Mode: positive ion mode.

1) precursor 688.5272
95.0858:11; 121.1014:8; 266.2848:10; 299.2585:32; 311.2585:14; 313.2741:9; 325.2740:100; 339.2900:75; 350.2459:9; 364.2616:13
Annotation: Ion C38H75NO7P+, likely [M+H]+ of C38H74NO7P; structure open. Likely class: Glycerophospholipids. Estimated probability 0.98. It comes off at 3470 s.
Fragment ions: 364.2616 = C18H39NO4P+ | 350.2459 = C17H37NO4P+ | 339.2900 = C21H39O3+ | 325.2740 = C20H37O3+ | 313.2741 = C19H37O3+ | 311.2585 = C19H35O3+ | 299.2585 = C18H35O3+ | 266.2848 = C18H36N+ | 121.1014 = C9H13+ | 95.0858 = C7H11+

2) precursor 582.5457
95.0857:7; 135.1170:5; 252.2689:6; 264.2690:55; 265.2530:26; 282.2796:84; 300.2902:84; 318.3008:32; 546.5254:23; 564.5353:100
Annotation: Composition C36H72NO4+; not identified further. Likely class: Sphingolipids. Estimated probability 1.00. It comes off at 3390 s.
Fragment ions: 564.5353 = C36H70NO3+ loss of H2O | 546.5254 = C36H68NO2+ loss of 2 H2O | 318.3008 = C18H40NO3+ | 300.2902 = C18H38NO2+ | 282.2796 = C18H36NO+ | 265.2530 = C18H33O+ | 264.2690 = C18H34N+ | 252.2689 = C17H34N+ | 135.1170 = C10H15+ | 95.0857 = C7H11+

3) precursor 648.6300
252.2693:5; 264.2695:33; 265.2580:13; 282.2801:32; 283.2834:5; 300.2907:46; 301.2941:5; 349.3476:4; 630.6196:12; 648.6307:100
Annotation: Fragments are those of a ceramide. Mass fits Cer 18:1;O2/24:1, C42H81NO3, as [M+H]+. It comes off at 3792 s.
Fragment ions: 648.6307 = C42H82NO3+ precursor | 630.6196 = C42H80NO2+ loss of H2O | 349.3476 = C24H45O+ | 300.2907 = C18H38NO2+ | 282.2801 = C18H36NO+ | 264.2695 = C18H34N+ | 252.2693 = C17H34N+

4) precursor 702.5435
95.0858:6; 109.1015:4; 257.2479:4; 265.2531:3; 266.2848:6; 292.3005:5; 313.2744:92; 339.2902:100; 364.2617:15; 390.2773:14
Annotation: Composition C39H77NO7P+; not identified further. Likely class: Glycerophospholipids. Estimated probability 0.99. It comes off at 3525 s.
Fragment ions: 390.2773 = C20H41NO4P+ | 364.2617 = C18H39NO4P+ | 339.2902 = C21H39O3+ | 313.2744 = C19H37O3+ | 292.3005 = C20H38N+ | 266.2848 = C18H36N+ | 109.1015 = C8H13+ | 95.0858 = C7H11+

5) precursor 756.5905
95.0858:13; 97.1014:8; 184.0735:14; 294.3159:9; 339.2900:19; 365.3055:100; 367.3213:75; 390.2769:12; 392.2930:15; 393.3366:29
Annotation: Composition C43H83NO7P+; not identified further. Estimated probability 1.00. It comes off at 3789 s.
Fragment ions: 393.3366 = C25H45O3+ | 392.2930 = C20H43NO4P+ | 390.2769 = C20H41NO4P+ | 367.3213 = C23H43O3+ | 365.3055 = C23H41O3+ | 339.2900 = C21H39O3+ | 294.3159 = C20H40N+ | 184.0735 = C5H15NO4P+ | 97.1014 = C7H13+ | 95.0858 = C7H11+

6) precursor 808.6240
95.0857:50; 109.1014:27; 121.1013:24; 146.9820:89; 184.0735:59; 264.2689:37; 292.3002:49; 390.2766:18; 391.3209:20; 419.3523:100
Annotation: Composition C47H87NO7P+; not identified further. Estimated probability 0.96. It comes off at 3780 s.
Fragment ions: 419.3523 = C27H47O3+ | 391.3209 = C25H43O3+ | 390.2766 = C20H41NO4P+ | 292.3002 = C20H38N+ | 264.2689 = C18H34N+ | 184.0735 = C5H15NO4P+ | 121.1013 = C9H13+ | 109.1014 = C8H13+ | 95.0857 = C7H11+

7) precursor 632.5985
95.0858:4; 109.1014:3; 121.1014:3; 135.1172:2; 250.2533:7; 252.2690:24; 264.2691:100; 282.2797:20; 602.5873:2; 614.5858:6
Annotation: Fragments are those of a ceramide. Mass fits Cer 18:1;O2/23:2, C41H77NO3, as [M+H]+. Double-bond positions are not determined. It comes off at 3744 s.
Fragment ions: 614.5858 = C41H76NO2+ loss of H2O | 282.2797 = C18H36NO+ | 264.2691 = C18H34N+ | 252.2690 = C17H34N+ | 250.2533 = C17H32N+ | 95.0858 = C7H11+

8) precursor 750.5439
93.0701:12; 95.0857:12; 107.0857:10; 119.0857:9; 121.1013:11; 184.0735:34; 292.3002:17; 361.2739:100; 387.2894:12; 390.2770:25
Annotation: Ion C43H77NO7P+, likely [M+H]+ of C43H76NO7P; structure open. Estimated probability 0.98. It comes off at 3488 s.
Fragment ions: 390.2770 = C20H41NO4P+ | 387.2894 = C25H39O3+ | 361.2739 = C23H37O3+ | 292.3002 = C20H38N+ | 184.0735 = C5H15NO4P+ | 121.1013 = C9H13+ | 119.0857 = C9H11+ | 107.0857 = C8H11+ | 95.0857 = C7H11+ | 93.0701 = C7H9+

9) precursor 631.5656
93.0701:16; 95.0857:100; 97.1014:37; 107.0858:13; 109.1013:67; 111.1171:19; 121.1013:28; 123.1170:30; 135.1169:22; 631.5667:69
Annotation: Best ion formula, uncertain: C41H75O4+. It comes off at 3398 s.
Fragment ions: 631.5667 = C41H75O4+ precursor | 135.1169 = C10H15+ | 123.1170 = C9H15+ | 121.1013 = C9H13+ | 111.1171 = C8H15+ | 109.1013 = C8H13+ | 107.0858 = C8H11+ | 97.1014 = C7H13+ | 95.0857 = C7H11+ | 93.0701 = C7H9+

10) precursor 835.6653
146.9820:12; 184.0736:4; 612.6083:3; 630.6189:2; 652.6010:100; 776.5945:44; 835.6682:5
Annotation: [M+Na]+ of SM 42:2;O2, C47H93N2O6P. Estimated probability 0.94. It comes off at 3731 s.
Fragment ions: 835.6682 = C47H93N2NaO6P+ precursor | 776.5945 = C44H84NNaO6P+ loss of C3H9N | 146.9820 = C2H5NaO4P+

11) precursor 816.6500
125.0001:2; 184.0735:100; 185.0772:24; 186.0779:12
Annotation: Ion C46H91NO8P+, likely [M+H]+ of C46H90NO8P; structure open. Likely class: Glycerophospholipids. Estimated probability 1.00. It comes off at 3728 s.
Fragment ions: 184.0735 = C5H15NO4P+

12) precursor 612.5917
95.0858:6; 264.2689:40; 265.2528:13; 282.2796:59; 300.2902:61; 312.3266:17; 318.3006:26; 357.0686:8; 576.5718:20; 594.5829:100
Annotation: Ion C38H78NO4+, likely [M+H]+ of C38H77NO4; structure open. Likely class: Sphingolipids. Estimated probability 0.99. It comes off at 3516 s.
Fragment ions: 594.5829 = C38H76NO3+ loss of H2O | 576.5718 = C38H74NO2+ loss of 2 H2O | 318.3006 = C18H40NO3+ | 312.3266 = C20H42NO+ | 300.2902 = C18H38NO2+ | 282.2796 = C18H36NO+ | 265.2528 = C18H33O+ | 264.2689 = C18H34N+ | 95.0858 = C7H11+

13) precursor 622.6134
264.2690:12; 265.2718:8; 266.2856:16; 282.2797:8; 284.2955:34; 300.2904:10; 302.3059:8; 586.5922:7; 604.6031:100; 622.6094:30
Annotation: Ion C40H80NO3+, likely [M+H]+ of C40H79NO3; structure open. Likely class: Sphingolipids. Estimated probability 0.97. It comes off at 3789 s.
Fragment ions: 622.6094 = C40H80NO3+ precursor | 604.6031 = C40H78NO2+ loss of H2O | 586.5922 = C40H76NO+ loss of 2 H2O | 302.3059 = C18H40NO2+ | 300.2904 = C18H38NO2+ | 284.2955 = C18H38NO+ | 282.2797 = C18H36NO+ | 266.2856 = C18H36N+ | 264.2690 = C18H34N+

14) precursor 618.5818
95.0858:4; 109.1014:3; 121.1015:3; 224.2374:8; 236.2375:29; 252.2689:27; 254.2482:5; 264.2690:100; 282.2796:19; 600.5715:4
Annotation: Head-group and chain ions give ceramide: Cer 18:1;O2/22:2, C40H75NO3, [M+H]+. It comes off at 3684 s.
Fragment ions: 282.2796 = C18H36NO+ | 264.2690 = C18H34N+ | 254.2482 = C16H32NO+ | 252.2689 = C17H34N+ | 236.2375 = C16H30N+ | 224.2374 = C15H30N+ | 95.0858 = C7H11+

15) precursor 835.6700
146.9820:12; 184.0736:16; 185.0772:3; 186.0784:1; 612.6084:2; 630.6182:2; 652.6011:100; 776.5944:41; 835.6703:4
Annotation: Ion C47H93N2NaO6P+, likely [M+Na]+ of C47H93N2O6P; structure open. Estimated probability 0.96. It comes off at 3793 s.
Fragment ions: 835.6703 = C47H93N2NaO6P+ precursor | 776.5944 = C44H84NNaO6P+ loss of C3H9N | 146.9820 = C2H5NaO4P+

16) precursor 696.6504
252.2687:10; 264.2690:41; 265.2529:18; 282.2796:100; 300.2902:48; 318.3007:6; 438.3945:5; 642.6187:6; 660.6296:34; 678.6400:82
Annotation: Ion C43H86NO5+, likely [M+H]+ of C43H85NO5; structure open. Likely class: Sphingolipids. Estimated probability 0.99. It comes off at 3800 s.
Fragment ions: 678.6400 = C43H84NO4+ loss of H2O | 660.6296 = C43H82NO3+ loss of 2 H2O | 642.6187 = C43H80NO2+ loss of 3 H2O | 438.3945 = C27H52NO3+ | 318.3007 = C18H40NO3+ | 300.2902 = C18H38NO2+ | 282.2796 = C18H36NO+ | 265.2529 = C18H33O+ | 264.2690 = C18H34N+ | 252.2687 = C17H34N+

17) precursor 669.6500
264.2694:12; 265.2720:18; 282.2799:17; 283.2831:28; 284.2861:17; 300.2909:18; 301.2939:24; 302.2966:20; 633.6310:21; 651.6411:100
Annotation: Ion C41H85N2O4+, likely [M+H]+ of C41H84N2O4; structure open. Estimated probability 0.85. It comes off at 3797 s.
Fragment ions: 651.6411 = C41H83N2O3+ loss of H2O | 633.6310 = C41H81N2O2+ loss of 2 H2O | 302.2966 = C22H38+• | 300.2909 = C18H38NO2+ | 282.2799 = C18H36NO+ | 264.2694 = C18H34N+
Candidates for C41H84N2O4 [M+H]+, with the chance of each: CCCCCCCCCCCCCCC(O)C(O)C(CO)NC(=O)CCCCCCCCCCCCCCCCCCCCCCN (in silico): 9% | CCCCCCCCCCCCCCCCCCCCCCNC(=O)NC(CO)C(O)C(O)CCCCCCCCCCCCCC (in silico): 3% | CCCCCCCCCCCCCCC(O)C(O)C(CO)NC(=O)CCCCCCCCN(CCCCCCC)CCCCCCC (in silico): 3% | something else: 85%

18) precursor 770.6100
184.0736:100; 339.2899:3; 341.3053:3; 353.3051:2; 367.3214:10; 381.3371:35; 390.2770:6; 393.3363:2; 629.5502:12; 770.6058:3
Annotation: Level 3: PC O-36:3 | C44H84NO7P | [M+H]+. It comes off at 3779 s.
Fragment ions: 770.6058 = C44H85NO7P+ precursor | 629.5502 = C41H73O4+ loss of C3H12NO3P | 390.2770 = C20H41NO4P+ | 381.3371 = C24H45O3+ | 367.3214 = C23H43O3+ | 184.0736 = C5H15NO4P+

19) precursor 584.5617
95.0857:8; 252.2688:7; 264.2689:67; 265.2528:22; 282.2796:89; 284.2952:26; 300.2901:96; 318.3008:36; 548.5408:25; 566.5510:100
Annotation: Ion C36H74NO4+, likely [M+H]+ of C36H73NO4; structure open. Likely class: Sphingolipids. Estimated probability 1.00. It comes off at 3501 s.
Fragment ions: 566.5510 = C36H72NO3+ loss of H2O | 548.5408 = C36H70NO2+ loss of 2 H2O | 318.3008 = C18H40NO3+ | 300.2901 = C18H38NO2+ | 284.2952 = C18H38NO+ | 282.2796 = C18H36NO+ | 265.2528 = C18H33O+ | 264.2689 = C18H34N+ | 252.2688 = C17H34N+ | 95.0857 = C7H11+

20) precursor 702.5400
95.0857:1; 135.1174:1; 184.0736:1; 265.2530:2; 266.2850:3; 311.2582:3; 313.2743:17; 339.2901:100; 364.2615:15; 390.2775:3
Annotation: Ion C39H77NO7P+, likely [M+H]+ of C39H76NO7P; structure open. Likely class: Glycerophospholipids. Estimated probability 0.98. It comes off at 3711 s.
Fragment ions: 364.2615 = C18H39NO4P+ | 339.2901 = C21H39O3+ | 313.2743 = C19H37O3+

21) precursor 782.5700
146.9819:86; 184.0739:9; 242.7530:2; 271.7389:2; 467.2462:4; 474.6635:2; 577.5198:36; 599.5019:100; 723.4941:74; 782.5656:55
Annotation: [M+Na]+ of PC 34:1, C42H82NO8P. Estimated probability 0.96. It comes off at 3438 s.
Fragment ions: 782.5656 = C42H82NNaO8P+ precursor | 723.4941 = C39H73NaO8P+ loss of C3H9N | 146.9819 = C2H5NaO4P+

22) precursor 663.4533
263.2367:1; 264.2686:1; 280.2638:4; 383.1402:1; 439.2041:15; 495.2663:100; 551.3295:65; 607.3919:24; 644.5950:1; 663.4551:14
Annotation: Putatively Tris(2,4-di-tert-butylphenyl)phosphate (C42H63O4P, [M+H]+): CC(C)(C)c1ccc(OP(=O)(Oc2ccc(C(C)(C)C)cc2C(C)(C)C)Oc2ccc(C(C)(C)C)cc2C(C)(C)C)c(C(C)(C)C)c1 A positional isomer or stereoisomer could give the same spectrum. Compound class: Organic phosphoric acids and derivatives. It comes off at 3770 s.
Fragment ions: 663.4551 = C42H64O4P+ precursor | 607.3919 = C38H56O4P+ loss of C4H8 | 551.3295 = C34H48O4P+ loss of C8H16 | 495.2663 = C30H40O4P+ loss of C12H24 | 439.2041 = C26H32O4P+ | 383.1402 = C22H24O4P+

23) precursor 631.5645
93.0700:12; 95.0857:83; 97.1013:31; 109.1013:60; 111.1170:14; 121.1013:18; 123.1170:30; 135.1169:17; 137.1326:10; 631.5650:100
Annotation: Best ion formula, uncertain: C41H75O4+. It comes off at 3680 s.
Fragment ions: 631.5650 = C41H75O4+ precursor | 137.1326 = C10H17+ | 135.1169 = C10H15+ | 123.1170 = C9H15+ | 121.1013 = C9H13+ | 111.1170 = C8H15+ | 109.1013 = C8H13+ | 97.1013 = C7H13+ | 95.0857 = C7H11+ | 93.0700 = C7H9+

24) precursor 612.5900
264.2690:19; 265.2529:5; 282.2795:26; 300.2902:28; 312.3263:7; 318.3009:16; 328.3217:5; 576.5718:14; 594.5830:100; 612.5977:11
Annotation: Ion C38H78NO4+, likely [M+H]+ of C38H77NO4; structure open. Estimated probability 1.00. It comes off at 3663 s.
Fragment ions: 612.5977 = C38H78NO4+ precursor | 594.5830 = C38H76NO3+ loss of H2O | 576.5718 = C38H74NO2+ loss of 2 H2O | 328.3217 = C20H42NO2+ | 318.3009 = C18H40NO3+ | 312.3263 = C20H42NO+ | 300.2902 = C18H38NO2+ | 282.2795 = C18H36NO+ | 265.2529 = C18H33O+ | 264.2690 = C18H34N+

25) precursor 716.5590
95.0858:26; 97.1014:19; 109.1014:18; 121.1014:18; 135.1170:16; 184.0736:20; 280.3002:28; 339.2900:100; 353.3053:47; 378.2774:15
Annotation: Ion C40H79NO7P+, likely [M+H]+ of C40H78NO7P; structure open. Estimated probability 0.97. It comes off at 3623 s.
Fragment ions: 378.2774 = C19H41NO4P+ | 353.3053 = C22H41O3+ | 339.2900 = C21H39O3+ | 280.3002 = C19H38N+ | 184.0736 = C5H15NO4P+ | 135.1170 = C10H15+ | 121.1014 = C9H13+ | 109.1014 = C8H13+ | 97.1014 = C7H13+ | 95.0858 = C7H11+

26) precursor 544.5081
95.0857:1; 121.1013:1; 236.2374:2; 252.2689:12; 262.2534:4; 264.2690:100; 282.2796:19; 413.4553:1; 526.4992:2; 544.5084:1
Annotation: ceramide; Cer 18:1;O2/18:2; C36H67NO3; [M+H-H2O]+. Double-bond positions are not determined. It comes off at 3362 s.
Fragment ions: 544.5084 = C36H66NO2+ precursor | 282.2796 = C18H36NO+ | 264.2690 = C18H34N+ | 252.2689 = C17H34N+

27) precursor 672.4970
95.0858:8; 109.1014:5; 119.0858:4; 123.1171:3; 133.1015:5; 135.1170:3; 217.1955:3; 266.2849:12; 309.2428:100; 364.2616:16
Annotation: Composition C37H71NO7P+; not identified further. Likely class: Glycerophospholipids. Estimated probability 0.99. It comes off at 3352 s.
Fragment ions: 364.2616 = C18H39NO4P+ | 309.2428 = C19H33O3+ | 266.2849 = C18H36N+ | 133.1015 = C10H13+ | 109.1014 = C8H13+ | 95.0858 = C7H11+

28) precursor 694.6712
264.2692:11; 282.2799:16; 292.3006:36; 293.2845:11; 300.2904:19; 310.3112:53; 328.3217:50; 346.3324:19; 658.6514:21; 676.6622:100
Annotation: Ion C44H88NO4+, likely [M+H]+ of C44H87NO4; structure open. Estimated probability 0.96. It comes off at 3783 s.
Fragment ions: 676.6622 = C44H86NO3+ loss of H2O | 658.6514 = C44H84NO2+ loss of 2 H2O | 346.3324 = C20H44NO3+ | 328.3217 = C20H42NO2+ | 310.3112 = C20H40NO+ | 300.2904 = C18H38NO2+ | 293.2845 = C20H37O+ | 292.3006 = C20H38N+ | 282.2799 = C18H36NO+ | 264.2692 = C18H34N+

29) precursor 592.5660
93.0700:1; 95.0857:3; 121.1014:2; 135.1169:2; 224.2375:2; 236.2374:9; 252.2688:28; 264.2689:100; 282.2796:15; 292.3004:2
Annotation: Head-group and chain ions give ceramide: Cer 18:1;O2/20:1, C38H73NO3, [M+H]+. It comes off at 3678 s.
Fragment ions: 282.2796 = C18H36NO+ | 264.2689 = C18H34N+ | 252.2688 = C17H34N+ | 236.2374 = C16H30N+

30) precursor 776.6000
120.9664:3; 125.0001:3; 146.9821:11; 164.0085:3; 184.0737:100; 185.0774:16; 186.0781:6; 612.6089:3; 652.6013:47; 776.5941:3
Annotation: No annotation. It comes off at 3763 s.

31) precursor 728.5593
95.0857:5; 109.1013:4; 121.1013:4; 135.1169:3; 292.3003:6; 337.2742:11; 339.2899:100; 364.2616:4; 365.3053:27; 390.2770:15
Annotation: Ion C41H79NO7P+, likely [M+H]+ of C41H78NO7P; structure open. Likely class: Glycerophospholipids. Estimated probability 0.99. It comes off at 3645 s.
Fragment ions: 390.2770 = C20H41NO4P+ | 365.3053 = C23H41O3+ | 364.2616 = C18H39NO4P+ | 339.2899 = C21H39O3+ | 337.2742 = C21H37O3+ | 292.3003 = C20H38N+ | 95.0857 = C7H11+

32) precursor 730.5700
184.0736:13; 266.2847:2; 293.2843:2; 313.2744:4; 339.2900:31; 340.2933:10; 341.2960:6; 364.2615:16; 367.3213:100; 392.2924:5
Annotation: Composition C41H81NO7P+; not identified further. Likely class: Glycerophospholipids. Estimated probability 0.99. It comes off at 3686 s.
Fragment ions: 392.2924 = C20H43NO4P+ | 367.3213 = C23H43O3+ | 364.2615 = C18H39NO4P+ | 339.2900 = C21H39O3+ | 313.2744 = C19H37O3+ | 184.0736 = C5H15NO4P+

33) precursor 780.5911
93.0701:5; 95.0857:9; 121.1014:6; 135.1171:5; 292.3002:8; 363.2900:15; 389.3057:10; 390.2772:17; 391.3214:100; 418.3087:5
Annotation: Ion C45H83NO7P+, likely [M+H]+ of C45H82NO7P; structure open. Likely class: Glycerophospholipids. Estimated probability 0.97. It comes off at 3721 s.
Fragment ions: 391.3214 = C25H43O3+ | 390.2772 = C20H41NO4P+ | 389.3057 = C25H41O3+ | 363.2900 = C23H39O3+ | 292.3002 = C20H38N+ | 135.1171 = C10H15+ | 121.1014 = C9H13+ | 95.0857 = C7H11+ | 93.0701 = C7H9+

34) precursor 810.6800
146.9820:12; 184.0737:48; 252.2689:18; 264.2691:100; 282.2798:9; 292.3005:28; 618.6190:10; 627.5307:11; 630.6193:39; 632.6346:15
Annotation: hexosylceramide; HexCer 18:1;O2/24:1; C48H91NO8; [M+H]+. It comes off at 3804 s.
Fragment ions: 632.6346 = C42H82NO2+ loss of C6H10O6 | 630.6193 = C42H80NO2+ loss of C6H12O6 | 618.6190 = C41H80NO2+ loss of C7H12O6 | 292.3005 = C20H38N+ | 282.2798 = C18H36NO+ | 264.2691 = C18H34N+ | 252.2689 = C17H34N+

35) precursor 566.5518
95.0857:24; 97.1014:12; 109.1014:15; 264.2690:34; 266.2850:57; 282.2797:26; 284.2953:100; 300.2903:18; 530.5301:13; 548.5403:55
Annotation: Cer 18:1;O2/18:0, C36H71NO3, [M+H]+; ceramide by its class-specific fragments. It comes off at 3514 s.
Fragment ions: 548.5403 = C36H70NO2+ loss of H2O | 530.5301 = C36H68NO+ loss of 2 H2O | 300.2903 = C18H38NO2+ | 284.2953 = C18H38NO+ | 282.2797 = C18H36NO+ | 266.2850 = C18H36N+ | 264.2690 = C18H34N+ | 109.1014 = C8H13+ | 97.1014 = C7H13+ | 95.0857 = C7H11+

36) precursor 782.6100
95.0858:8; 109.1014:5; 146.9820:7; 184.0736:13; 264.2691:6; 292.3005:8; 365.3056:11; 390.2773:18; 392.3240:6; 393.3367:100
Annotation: Ion C45H85NO7P+, likely [M+H]+ of C45H84NO7P; structure open. Estimated probability 0.99. It comes off at 3734 s.
Fragment ions: 393.3367 = C25H45O3+ | 390.2773 = C20H41NO4P+ | 365.3056 = C23H41O3+ | 292.3005 = C20H38N+ | 264.2691 = C18H34N+ | 184.0736 = C5H15NO4P+ | 109.1014 = C8H13+ | 95.0858 = C7H11+

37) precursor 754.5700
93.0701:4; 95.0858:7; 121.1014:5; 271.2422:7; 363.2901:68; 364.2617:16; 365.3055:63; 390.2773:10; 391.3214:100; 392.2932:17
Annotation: [M+H]+ of PE O-38:4, C43H80NO7P; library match, given at the level the spectrum supports. It comes off at 3758 s.
Fragment ions: 391.3214 = C25H43O3+ | 365.3055 = C23H41O3+ | 364.2617 = C18H39NO4P+ | 363.2901 = C23H39O3+ | 271.2422 = C20H31+ | 121.1014 = C9H13+ | 95.0858 = C7H11+ | 93.0701 = C7H9+

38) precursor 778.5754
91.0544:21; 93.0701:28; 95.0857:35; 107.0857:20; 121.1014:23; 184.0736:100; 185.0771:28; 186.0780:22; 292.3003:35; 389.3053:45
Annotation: Composition C45H81NO7P+; not identified further. Estimated probability 0.96. It comes off at 3579 s.
Fragment ions: 389.3053 = C25H41O3+ | 292.3003 = C20H38N+ | 184.0736 = C5H15NO4P+ | 121.1014 = C9H13+ | 107.0857 = C8H11+ | 95.0857 = C7H11+ | 93.0701 = C7H9+ | 91.0544 = C7H7+

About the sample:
Source: Homo sapiens
Instrument: LTQ Orbitrap Velos
Study design: Lipidomics of primary human airway epithelial cells infected with recombinant icMERS-CoV or mock-treated, sampled over a 0 to 48 h time course. The design compares infected with time-matched mock cells to define the host lipid response.
Sample metadata: extract: MPLEx chloroform/methanol, lipid phase; material: primary human airway epithelial cells; time: 0 h; treatment: mock infection; method: lipidomics, positive mode, LC-MS/MS, LTQ Orbitrap Velos
Dataset: Primary human airway epithelial cells lipidome response to an icMERS coronavirus
